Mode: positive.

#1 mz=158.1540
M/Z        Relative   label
56.0505    91         C3H6N+
57.0708    150        C4H9+
58.0660    24         C3H8N+
69.0708    52         C5H9+ (C4H11NO lost)
70.0660    35         C4H8N+ (C5H12O lost)
74.0609    18         C3H8NO+ (C6H12 lost)
84.0454    18
86.0972    209        C5H12N+ (C4H8O lost)
87.0561    70
88.0762    21         C4H10NO+ (C5H10 lost)
95.0863    22         C7H11+ (C2H9NO lost)
102.0555   60
102.0921   431        C5H12NO+ (C4H8 lost)
112.0761   38
112.1127   229        C7H14N+ (C2H6O lost)
116.0716   17
130.1232   30         C7H16NO+ (C2H4 lost)
158.1544   999        precursor
Annotation: Likely formula C9H19NO ([M+H]+, ion C9H20NO+). RT = 4.7 min

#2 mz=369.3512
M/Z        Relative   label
55.0552    58         C4H7+
57.0708    73         C4H9+
67.0550    125        C5H7+
69.0707    120        C5H9+
71.0864    60         C5H11+
79.0550    64         C6H7+
81.0707    297        C6H9+
83.0863    123        C6H11+
91.0549    76         C7H7+
93.0705    129        C7H9+
95.0862    310        C7H11+
97.1018    84         C7H13+
105.0706   170        C8H9+
107.0862   130        C8H11+
109.1018   263        C8H13+
119.0861   110        C9H11+
121.1017   91         C9H13+
123.1173   83         C9H15+
133.1017   109        C10H13+
135.1173   232        C10H15+
147.1172   380        C11H15+
149.1328   88         C11H17+
161.1329   298        C12H17+
175.1486   115        C13H19+
203.1804   57         C15H23+
215.1799   66         C16H23+
243.2113   64         C18H27+
369.3523   999        precursor
Annotation: The ion is C27H45+. RT = 4.7 min

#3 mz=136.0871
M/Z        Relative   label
54.0347    62         C3H4N+ (C4H6N2 lost)
68.0503    138        C4H6N+ (C3H4N2 lost)
82.0661    19         C5H8N+ (C2H2N2 lost)
91.0549    66
93.0453    28         C5H5N2+ (C2H5N lost)
95.0611    305        C5H7N2+ (C2H3N lost)
96.0688    306
108.0563   36         C5H6N3+ (C2H4 lost)
108.0810   19
109.0112   41
109.0767   371        C6H9N2+ (HCN lost)
119.0357   32
119.0612   57         C7H7N2+ (NH3 lost)
121.0641   27
136.0873   999        precursor
Annotation: The ion is C7H10N3+. RT = 4.7 min

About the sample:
Species: Mus musculus
Instrument: Q Exactive Plus
Study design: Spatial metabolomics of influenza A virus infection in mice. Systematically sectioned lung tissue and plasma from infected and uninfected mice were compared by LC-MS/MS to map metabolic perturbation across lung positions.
Run details: extract: methanol-water then dichloromethane-methanol; latitude and longitude as deposited: 35.19 N, 97.44 W; health: healthy; treatment: uninfected control; material: lung tissue; method: C8 reverse phase, positive polarity, ddMS2, Q Exactive Plus
Project: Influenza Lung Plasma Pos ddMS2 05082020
